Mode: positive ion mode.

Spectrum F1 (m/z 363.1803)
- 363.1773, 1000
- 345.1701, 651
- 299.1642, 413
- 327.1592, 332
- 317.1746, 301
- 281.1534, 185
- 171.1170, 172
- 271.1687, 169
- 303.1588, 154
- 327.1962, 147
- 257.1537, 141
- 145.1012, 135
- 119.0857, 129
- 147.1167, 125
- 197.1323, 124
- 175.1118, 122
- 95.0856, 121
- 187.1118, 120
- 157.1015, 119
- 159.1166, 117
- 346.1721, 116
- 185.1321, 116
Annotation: Not annotated. RT 7.1 min.

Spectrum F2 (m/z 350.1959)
- 333.1694, 1000 = C19H25O5+ (loss of NH3)
- 350.1979, 818 = C19H28NO5+ (precursor)
- 173.1327, 596 = C13H17+ (loss of C6H11NO5)
- 315.1598, 582 = C19H23O4+ (loss of H2O + NH3)
- 260.2013, 464 = C17H26NO+ (loss of C2H2O4)
- 241.1585, 438 = C17H21O+ (loss of C2H7NO4)
- 287.1644, 418 = C18H23O3+ (loss of CH5NO2)
- 286.1801, 393 = C18H24NO2+ (loss of CH2O2 + H2O)
- 332.1880, 380
- 304.1921, 340
- 297.1487, 323 = C19H21O3+ (loss of 2 H2O + NH3)
- 269.1534, 295 = C18H21O2+ (loss of CH7NO3)
- 213.1638, 238 = C16H21+ (loss of C3H7NO5)
- 305.1742, 215 = C18H25O4+ (loss of CH3NO)
- 159.1166, 186 = C12H15+ (loss of C7H13NO5)
- 223.1479, 183 = C17H19+ (loss of C2H9NO5)
- 273.1480, 171 = C17H21O3+ (loss of C2H7NO2)
- 304.8812, 144
- 314.1812, 141
- 171.1167, 124 = C13H15+ (loss of C6H13NO5)
- 133.1013, 118 = C10H13+
- 121.1013, 118 = C9H13+
Annotation: Ion formula C19H28NO5+; adduct and structure open. (p = 0.99). RT 7.1 min.

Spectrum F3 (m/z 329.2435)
- 198.1488, 1000 = C11H20NO2+ (loss of C6H13NO2)
- 242.1387, 547 = C12H20NO4+ (loss of C5H13N)
- 170.1539, 546 = C10H20NO+ (loss of C7H13NO3)
- 329.2437, 388 = C17H33N2O4+ (precursor)
- 214.1438, 310 = C11H20NO3+ (loss of C6H13NO)
- 196.1332, 191 = C11H18NO2+ (loss of C6H15NO2)
- 88.1121, 108 = C5H14N+
- 128.0706, 73 = C6H10NO2+
- 86.0965, 62 = C5H12N+
- 168.1378, 52 = C10H18NO+ (loss of C7H15NO3)
- 111.0439, 48 = C6H7O2+
- 140.0704, 45 = C7H10NO2+ (loss of C10H23NO2)
- 132.1020, 43 = C6H14NO2+ (loss of C11H19NO2)
- 85.0648, 43 = C5H9O+
- 112.0757, 42 = C6H10NO+
- 311.2327, 36
Annotation: C17H33N2O4+; most likely C17H32N2O4 as [M+H]+. No structure assigned. Likely class: Carboxylic acids and derivatives. (p = 0.99). RT 6.9 min.

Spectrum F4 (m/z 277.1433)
- 277.1439, 1000 = C16H21O4+ (precursor)
- 259.1332, 592 = C16H19O3+ (loss of H2O)
- 231.1371, 431 = C15H19O2+ (loss of CH2O2)
- 259.1701, 380
- 213.1274, 340 = C15H17O+ (loss of CH2O2 + H2O)
- 189.1283, 278 = C13H17O+ (loss of C3H4O3)
- 217.1224, 244 = C14H17O2+ (loss of C2H4O2)
- 171.1169, 242 = C13H15+ (loss of C3H6O4)
- 133.1012, 216 = C10H13+ (loss of C6H8O4)
- 157.1013, 216 = C12H13+ (loss of C4H8O4)
- 121.1011, 209 = C9H13+ (loss of C7H8O4)
- 109.0647, 182 = C7H9O+ (loss of C9H12O3)
- 161.0962, 180 = C11H13O+ (loss of C5H8O3)
- 241.1224, 178 = C16H17O2+ (loss of 2 H2O)
- 175.1116, 177 = C12H15O+ (loss of C4H6O3)
- 236.1644, 170
- 107.0856, 169 = C8H11+ (loss of C8H10O4)
- 161.1325, 168 = C12H17+ (loss of C4H4O4)
- 173.1326, 166 = C13H17+ (loss of C3H4O4)
- 145.1008, 166 = C11H13+ (loss of C5H8O4)
- 185.1325, 164 = C14H17+ (loss of C2H4O4)
- 173.0966, 159 = C12H13O+ (loss of C4H8O3)
Annotation: Ion formula C16H21O4+; adduct and structure open. (p = 0.99). RT 6.9 min.

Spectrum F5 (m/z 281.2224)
- 198.1489, 1000 = C11H20NO2+ (loss of C5H9N)
- 170.1540, 451 = C10H20NO+ (loss of C6H9NO)
- 84.0809, 113 = C5H10N+ (loss of C11H19NO2)
- 166.1228, 87 = C10H16NO+ (loss of C6H13NO)
- 194.1175, 82 = C11H16NO2+ (loss of C5H13N)
- 110.0601, 64 = C6H8NO+ (loss of C10H21NO)
- 88.1122, 56 = C5H14N+ (loss of C11H15NO2)
- 85.0650, 30
Annotation: Ion formula C16H29N2O2+; adduct and structure open. (p = 0.99). RT 8.0 min.

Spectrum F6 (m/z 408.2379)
- 347.2221, 1000 = C21H31O4+ (loss of CH3NO2)
- 273.1851, 604 = C18H25O2+ (loss of C4H9NO4)
- 211.1481, 376 = C16H19+ (loss of C6H15NO6)
- 255.1744, 206 = C18H23O+ (loss of C4H11NO5)
- 373.2054, 177
- 131.0855, 156 = C10H11+
- 345.2073, 153 = C21H29O4+ (loss of CH5NO2)
- 391.2202, 147
- 373.1588, 137
- 391.1739, 120
- 345.1697, 114 = C20H25O5+ (loss of C2H9NO)
- 327.1580, 102
- 287.2007, 101 = C19H27O2+ (loss of C3H7NO4)
- 269.1892, 98 = C19H25O+ (loss of C3H9NO5)
- 311.2018, 84 = C21H27O2+ (loss of CH7NO4)
- 213.1636, 83 = C16H21+ (loss of C6H13NO6)
- 271.1696, 79 = C18H23O2+ (loss of C4H11NO4)
- 327.1963, 79 = C21H27O3+ (loss of CH7NO3)
- 97.0649, 72 = C6H9O+
- 309.1845, 70 = C21H25O2+ (loss of CH9NO4)
- 283.2055, 68 = C20H27O+ (loss of C2H7NO5)
- 329.2117, 68 = C21H29O3+ (loss of CH5NO3)
Annotation: C22H34NO6+; most likely C22H30O6 as [M+NH4]+. No structure assigned. (p = 0.97). RT 7.4 min.

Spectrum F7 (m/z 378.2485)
- 210.0973, 1000 = C7H16NO6+ (loss of C11H20O)
- 164.0918, 316 = C6H14NO4+
- 192.0866, 251 = C7H14NO5+ (loss of C11H22O2)
- 146.0814, 166 = C6H12NO3+
- 361.1644, 141
- 147.0650, 134 = C6H11O4+
- 343.1537, 121
- 315.1580, 85
- 360.2410, 70
- 85.1013, 65 = C6H13+
- 343.1907, 62
- 361.2028, 52
- 174.0760, 48 = C7H12NO4+
- 297.1846, 48
- 297.1483, 47
- 128.0708, 40
- 360.1828, 35
- 269.1554, 34
- 333.1693, 32
Annotation: C18H36NO7+; most likely C18H35NO7 as [M+H]+. No structure assigned. (p = 0.96). RT 7.2 min.

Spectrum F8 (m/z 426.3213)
- 426.3228, 1000 = C24H44NO5+ (precursor)
- 137.0961, 171 = C9H13O+
- 366.3010, 111 = C22H40NO3+ (loss of C2H4O2)
- 95.0856, 104 = C7H11+
- 408.3119, 104 = C24H42NO4+ (loss of H2O)
- 107.0854, 96 = C8H11+
- 121.1015, 94 = C9H13+
- 348.2907, 89 = C22H38NO2+ (loss of C2H6O3)
- 385.1634, 84
- 109.1017, 82 = C8H13+
- 101.0600, 75 = C5H9O2+
- 88.0396, 69 = C3H6NO2+
- 170.1185, 59 = C9H16NO2+
- 119.0857, 55 = C9H11+
- 93.0701, 53 = C7H9+
- 105.0701, 48 = C8H9+
- 385.2041, 46
- 81.0704, 43 = C6H9+
- 373.2009, 40
- 133.1012, 37 = C10H13+
- 147.1169, 37 = C11H15+
- 409.1831, 36
Annotation: Ion formula C24H44NO5+; adduct and structure open. (p = 1.00). RT 7.9 min.

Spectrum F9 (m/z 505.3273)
- 487.3171, 1000 = C28H43N2O5+ (loss of H2O)
- 505.3288, 751 = C28H45N2O6+ (precursor)
- 469.3059, 411 = C28H41N2O4+ (loss of 2 H2O)
- 98.0965, 72 = C6H12N+
- 389.2810, 71 = C23H37N2O3+ (loss of C5H8O3)
- 425.3186, 62
- 177.0909, 57 = C11H13O2+
- 451.2984, 41
- 469.2396, 41
- 107.0858, 39
- 330.2326, 37
- 365.2474, 37
- 159.0817, 37
- 487.2487, 34
- 93.0699, 34
- 248.2015, 33
Annotation: Ion formula C28H45N2O6+; adduct and structure open. (p = 0.97). RT 7.4 min.

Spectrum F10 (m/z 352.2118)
- 335.1859, 1000 = C19H27O5+ (loss of NH3)
- 317.1749, 888 = C19H25O4+ (loss of H2O + NH3)
- 335.1483, 637
- 317.1386, 443
- 289.1440, 351 = C17H21O4+ (loss of C2H9NO)
- 271.1691, 335 = C18H23O2+ (loss of CH7NO3)
- 299.1646, 299 = C19H23O3+ (loss of 2 H2O + NH3)
- 289.1798, 273 = C18H25O3+ (loss of CH5NO2)
- 261.1484, 193 = C16H21O3+ (loss of C3H9NO2)
- 271.1335, 181 = C17H19O3+ (loss of C2H11NO2)
- 257.1533, 155 = C17H21O2+ (loss of C2H9NO3)
- 147.1171, 119 = C11H15+
- 171.1172, 107 = C13H15+ (loss of C6H15NO5)
- 231.1377, 103 = C15H19O2+ (loss of C4H11NO3)
- 316.1618, 102
- 334.1699, 96
- 253.1585, 94 = C18H21O+ (loss of CH9NO4)
- 95.0853, 92 = C7H11+
- 173.1329, 91 = C13H17+ (loss of C6H13NO5)
- 334.2052, 90
- 109.0648, 89 = C7H9O+
- 159.1169, 89 = C12H15+ (loss of C7H15NO5)
Annotation: C19H30NO5+; most likely C19H26O5 as [M+NH4]+. No structure assigned. (p = 0.95). RT 6.9 min.

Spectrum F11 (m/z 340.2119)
- 305.1751, 1000 = C18H25O4+ (loss of H2O + NH3)
- 287.1643, 875 = C18H23O3+ (loss of 2 H2O + NH3)
- 277.1437, 689 = C16H21O4+ (loss of C2H9NO)
- 295.1548, 585 = C16H23O5+ (loss of C2H7N)
- 323.1856, 544 = C18H27O5+ (loss of NH3)
- 323.1487, 507
- 305.1385, 479
- 259.1330, 438 = C16H19O3+ (loss of C2H11NO2)
- 231.1379, 384 = C15H19O2+ (loss of C3H11NO3)
- 259.1678, 311
- 125.0963, 226 = C8H13O+
- 107.0855, 225 = C8H11+
- 121.1013, 193 = C9H13+
- 245.1532, 191 = C16H21O2+ (loss of C2H9NO3)
- 305.2107, 177
- 112.1123, 174
- 203.1060, 167
- 137.0597, 166 = C8H9O2+
- 189.1279, 145 = C13H17O+ (loss of C5H13NO4)
- 217.1233, 144
- 299.1263, 142
- 85.0650, 141 = C5H9O+
Annotation: C18H30NO5+; most likely C18H26O5 as [M+NH4]+. No structure assigned. (p = 0.97). RT 6.9 min.

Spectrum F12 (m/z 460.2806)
- 460.2803, 1000 = C25H38N3O5+ (precursor)
- 442.2704, 481 = C25H36N3O4+ (loss of H2O)
- 382.2485, 104 = C23H32N3O2+ (loss of C2H6O3)
- 98.0966, 87 = C6H12N+
- 224.1388, 68 = C11H18N3O2+
- 174.1022, 36 = C10H12N3+
- 81.0699, 33 = C6H9+
- 400.2581, 31
- 91.0542, 28 = C7H7+
- 164.1182, 27 = C9H14N3+
- 105.0699, 25 = C8H9+
- 109.0642, 24 = C7H9O+
- 340.2272, 24 = C22H30NO2+ (loss of C3H8N2O3)
- 122.0711, 24 = C6H8N3+
- 123.0798, 23 = C8H11O+
- 145.1013, 22 = C11H13+
- 95.0856, 22 = C7H11+
- 131.0853, 22 = C10H11+
- 119.0859, 21 = C9H11+
- 79.0544, 21 = C6H7+
- 96.0555, 21 = C4H6N3+
- 254.1635, 20
Annotation: C25H38N3O5+; most likely C25H37N3O5 as [M+H]+. No structure assigned. (p = 0.90). RT 6.9 min.

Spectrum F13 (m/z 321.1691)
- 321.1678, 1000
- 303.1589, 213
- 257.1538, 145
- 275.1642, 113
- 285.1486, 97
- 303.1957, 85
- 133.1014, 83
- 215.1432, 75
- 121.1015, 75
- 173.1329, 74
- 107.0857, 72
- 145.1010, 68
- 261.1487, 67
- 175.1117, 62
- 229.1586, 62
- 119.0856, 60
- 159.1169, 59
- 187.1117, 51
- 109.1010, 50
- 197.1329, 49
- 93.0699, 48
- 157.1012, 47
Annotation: Unknown. RT 7.5 min.

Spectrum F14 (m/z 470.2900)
- 470.2899, 1000 = C28H40NO5+ (precursor)
- 157.1013, 164 = C12H13+
- 145.1011, 130 = C11H13+
- 171.1175, 123 = C13H15+
- 131.0854, 89 = C10H11+
- 133.1010, 87 = C10H13+
- 159.1168, 87 = C12H15+
- 105.0700, 83 = C8H9+
- 96.0808, 74 = C6H10N+
- 93.0701, 67 = C7H9+
- 161.0962, 66 = C11H13O+
- 143.0855, 64 = C11H11+
- 119.0856, 60 = C9H11+
- 107.0854, 60 = C8H11+
- 121.1010, 59 = C9H13+
- 175.1115, 55 = C12H15O+
- 129.0694, 54 = C10H9+
- 173.1328, 51 = C13H17+
- 429.1886, 51
- 190.1596, 48 = C13H20N+
- 150.0915, 46 = C9H12NO+
- 173.0957, 44 = C12H13O+
Annotation: Ion formula C28H40NO5+; adduct and structure open. (p = 0.99). RT 7.4 min.

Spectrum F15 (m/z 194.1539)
- 194.1540, 1000 = C12H20NO+ (precursor)
- 112.0757, 384 = C6H10NO+ (loss of C6H10)
- 135.0441, 295
- 84.0809, 84 = C5H10N+ (loss of C7H10O)
- 98.0601, 73 = C5H8NO+ (loss of C7H12)
- 124.0756, 43 = C7H10NO+ (loss of C5H10)
- 110.0602, 35 = C6H8NO+ (loss of C6H12)
- 111.9685, 28
- 96.0806, 28 = C6H10N+ (loss of C6H10O)
- 129.9787, 22
- 107.0493, 22 = C7H7O+ (loss of C5H13N)
- 170.9735, 21
- 95.0855, 20 = C7H11+ (loss of C5H9NO)
- 130.0167, 20
- 138.0911, 18 = C8H12NO+ (loss of C4H8)
- 100.0755, 16 = C5H10NO+ (loss of C7H10)
- 152.1070, 13
Annotation: Ion formula C12H20NO+; adduct and structure open. (p = 1.00). RT 7.6 min.

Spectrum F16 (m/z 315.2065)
- 315.2069, 1000 = C19H27N2O2+ (precursor)
- 259.1442, 202 = C15H19N2O2+ (loss of C4H8)
- 300.1835, 129 = C18H24N2O2+•
- 242.1778, 113 = C16H22N2+•
- 227.1548, 68 = C15H19N2+ (loss of C4H8O2)
- 200.1308, 60 = C13H16N2+•
- 241.1703, 36 = C16H21N2+ (loss of C3H6O2)
- 269.1538, 26 = C18H21O2+ (loss of CH6N2)
- 244.1205, 24 = C14H16N2O2+•
- 213.1407, 23
- 297.1498, 19
- 297.1852, 19
- 271.1437, 18 = C16H19N2O2+ (loss of C3H8)
- 171.1172, 13 = C13H15+ (loss of C6H12N2O2)
- 255.1385, 13 = C17H19O2+ (loss of C2H8N2)
- 226.1097, 11
- 209.1330, 11 = C16H17+ (loss of C3H10N2O2)
- 159.1165, 11 = C12H15+ (loss of C7H12N2O2)
- 105.0696, 11 = C8H9+
- 300.1516, 10
- 95.0855, 9 = C7H11+
- 169.1008, 9 = C13H13+ (loss of C6H14N2O2)
Annotation: Ion formula C19H27N2O2+; adduct and structure open. (p = 0.99). RT 7.3 min.

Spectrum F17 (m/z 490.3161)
- 490.3173, 1000 = C28H44NO6+ (precursor)
- 110.0965, 866 = C7H12N+
- 472.3069, 371 = C28H42NO5+ (loss of H2O)
- 416.3185, 84
- 93.0700, 53 = C7H9+
- 81.0701, 35 = C6H9+
- 150.1276, 32
- 109.0650, 30
- 91.0542, 29
- 123.0806, 28
- 145.1011, 27
Annotation: Ion formula C28H44NO6+; adduct and structure open. (p = 1.00). RT 7.1 min.

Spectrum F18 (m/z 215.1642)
- 155.1430, 1000 = C10H19O+ (loss of C2H4O2)
- 197.1536, 626 = C12H21O2+ (loss of H2O)
- 137.1324, 437 = C10H17+ (loss of C2H6O3)
- 169.1586, 183 = C11H21O+ (loss of CH2O2)
- 95.0854, 177 = C7H11+ (loss of C5H12O3)
- 141.0909, 138 = C8H13O2+ (loss of C4H10O)
- 198.1487, 114
- 83.0856, 102 = C6H11+ (loss of C6H12O3)
- 123.0802, 101
- 81.0700, 82 = C6H9+ (loss of C6H14O3)
- 170.1538, 73
- 151.1483, 67 = C11H19+ (loss of CH2O2 + H2O)
- 113.0959, 59 = C7H13O+ (loss of C5H10O2)
- 127.0753, 41 = C7H11O2+ (loss of C5H12O)
- 109.1013, 33
- 139.1116, 31
- 97.0648, 30
Annotation: C12H23O3+; most likely C12H22O3 as [M+H]+. No structure assigned. (p = 0.97). RT 7.9 min.

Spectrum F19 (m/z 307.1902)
- 289.1800, 1000 = C18H25O3+ (loss of H2O)
- 307.1909, 778 = C18H27O4+ (precursor)
- 145.1012, 427 = C11H13+ (loss of C7H14O4)
- 243.1746, 373 = C17H23O+ (loss of CH2O2 + H2O)
- 261.1847, 362 = C17H25O2+ (loss of CH2O2)
- 271.1691, 351 = C18H23O2+ (loss of 2 H2O)
- 247.1695, 347 = C16H23O2+ (loss of C2H4O2)
- 187.1120, 284 = C13H15O+ (loss of C5H12O3)
- 189.1271, 267 = C13H17O+ (loss of C5H10O3)
- 233.1171, 254 = C14H17O3+ (loss of C4H10O)
- 205.1215, 254 = C13H17O2+ (loss of C5H10O2)
- 159.1166, 251 = C12H15+ (loss of C6H12O4)
- 121.1010, 244 = C9H13+ (loss of C9H14O4)
- 133.1013, 240 = C10H13+ (loss of C8H14O4)
- 289.1441, 233
- 151.0754, 223 = C9H11O2+ (loss of C9H16O2)
- 243.1373, 215
- 191.1066, 213 = C12H15O2+ (loss of C6H12O2)
- 201.1644, 209
- 229.1585, 204 = C16H21O+ (loss of C2H6O3)
- 109.0648, 197 = C7H9O+ (loss of C11H18O3)
- 231.1380, 195 = C15H19O2+ (loss of C3H8O2)
Annotation: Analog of parthenolide (C=C1C(=O)OC2C1CCC(C)=CCCC1(C)OC21); mass difference +58.0419, +C3H6O. 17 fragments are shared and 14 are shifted. That gives C18H26O4 ([M+H]+). Treat the relationship as a lead only. RT 7.2 min.

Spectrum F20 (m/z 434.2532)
- 98.0965, 1000 = C6H12N+
- 434.2546, 426 = C24H36NO6+ (precursor)
- 416.2443, 126 = C24H34NO5+ (loss of H2O)
- 193.0860, 52 = C11H13O3+
- 287.1279, 47 = C17H19O4+ (loss of C7H17NO2)
Annotation: C24H36NO6+; most likely C24H35NO6 as [M+H]+. No structure assigned. (p = 0.92). RT 7.1 min.
Chance of each structure for C24H35NO6 [M+H]+: 0.11 CC1=CC2OC(=O)C(CN3CCCCC3)C2C(OC(=O)C(C)C)CC(C)(O)C=CC1=O; 0.89 not listed

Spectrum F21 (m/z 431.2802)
- 431.2815, 1000 = C27H35N4O+ (precursor)
- 259.1483, 554 = C20H19+ (loss of C7H16N4O)
- 114.1025, 68 = C5H12N3+
- 178.0781, 66 = C14H10+•
- 81.0701, 61 = C6H9+
- 179.0857, 60 = C14H11+
- 165.0700, 60 = C13H9+
- 217.1018, 58 = C17H13+
- 203.0862, 56 = C16H11+
- 273.1641, 55 = C21H21+ (loss of C6H14N4O)
- 301.1582, 44 = C22H21O+ (loss of C5H14N4)
- 79.0543, 40 = C6H7+
- 413.1911, 38
- 93.0700, 38 = C7H9+
- 414.2520, 37
- 204.0939, 37
- 133.1014, 34 = C10H13+
- 140.0816, 34 = C6H10N3O+
- 367.1891, 32
- 230.1100, 32
- 95.0492, 31 = C6H7O+
- 413.2390, 30
Annotation: Best formula C27H34N4O as [M+H]+; not identified further. RT 7.8 min.

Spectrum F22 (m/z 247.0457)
- 247.0458, 1000 = C10H15O3S2+ (precursor)
- 232.0223, 467 = C9H12O3S2+•
- 215.0194, 440 = C9H11O2S2+ (loss of CH4O)
- 184.0553, 198 = C9H12O2S+•
- 216.9989, 132 = C8H9O3S2+ (loss of C2H6)
- 169.0319, 132 = C8H9O2S+ (loss of C2H6OS)
- 230.0432, 132 = C10H14O2S2+•
- 214.0118, 122 = C9H10O2S2+•
- 229.1223, 60
- 181.0318, 59 = C9H9O2S+ (loss of CH6OS)
- 201.1274, 44
- 124.0872, 37
- 159.1171, 35
- 187.1119, 34
- 173.0961, 27
- 168.0242, 25
- 191.1069, 25
- 173.1324, 23
- 145.1009, 22
- 185.0272, 21 = C8H9O3S+ (loss of C2H6S)
- 229.1587, 20
- 121.1010, 20 = C9H13+ (loss of CH2O3S2)
Annotation: C10H15O3S2+; most likely C10H14O3S2 as [M+H]+. No structure assigned. (p = 0.95). RT 7.0 min.
Chance of each structure for C10H14O3S2 [M+H]+: 0.16 COc1cc([S+](C)[O-])c(OC)cc1SC (in silico); 0.84 not listed

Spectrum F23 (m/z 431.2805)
- 431.2828, 1000 = C27H35N4O+ (precursor)
- 190.1592, 295 = C13H20N+
- 141.0701, 126 = C11H9+
- 389.2595, 104 = C26H33N2O+ (loss of CH2N2)
- 134.0967, 83 = C9H12N+
- 155.0858, 81 = C12H11+
- 414.2544, 73 = C27H32N3O+ (loss of NH3)
- 232.1815, 64 = C14H22N3+ (loss of C13H13NO)
- 215.1540, 60 = C14H19N2+
- 112.0870, 55 = C5H10N3+
- 81.0701, 40 = C6H9+
- 173.1329, 38 = C13H17+
- 367.2268, 37
- 413.2358, 37
- 188.1435, 35 = C13H18N+
- 145.1013, 35 = C11H13+
- 395.2213, 35
- 107.0857, 34 = C8H11+
- 95.0855, 34 = C7H11+
- 96.0805, 33 = C6H10N+
- 157.1014, 33 = C12H13+
- 93.0698, 31 = C7H9+
Annotation: C27H35N4O+; most likely C27H34N4O as [M+H]+. No structure assigned. Likely class: Naphthalenes. (p = 0.85). RT 8.4 min.

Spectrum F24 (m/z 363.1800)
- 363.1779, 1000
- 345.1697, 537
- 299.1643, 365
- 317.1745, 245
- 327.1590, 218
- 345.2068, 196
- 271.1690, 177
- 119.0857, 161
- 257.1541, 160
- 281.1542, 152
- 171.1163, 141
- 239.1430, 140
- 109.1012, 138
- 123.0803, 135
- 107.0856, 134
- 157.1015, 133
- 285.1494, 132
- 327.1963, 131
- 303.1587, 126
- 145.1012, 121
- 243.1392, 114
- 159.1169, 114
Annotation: No annotation. RT 7.3 min.

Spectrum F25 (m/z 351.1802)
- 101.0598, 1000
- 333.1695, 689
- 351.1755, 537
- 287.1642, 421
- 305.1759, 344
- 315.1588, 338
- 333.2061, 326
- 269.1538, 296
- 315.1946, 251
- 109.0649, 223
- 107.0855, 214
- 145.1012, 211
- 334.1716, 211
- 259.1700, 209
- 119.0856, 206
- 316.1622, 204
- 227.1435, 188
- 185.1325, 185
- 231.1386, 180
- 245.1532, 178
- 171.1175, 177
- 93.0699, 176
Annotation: No annotation. RT 7.2 min.

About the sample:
Source given for the study: environmental samples
MS platform: Q Exactive
Material: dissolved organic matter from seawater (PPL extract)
Extract: solid phase extraction (PPL), methanol
Method: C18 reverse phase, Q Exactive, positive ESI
Dataset: Lab ETNP 2017 and 2018
MassIVE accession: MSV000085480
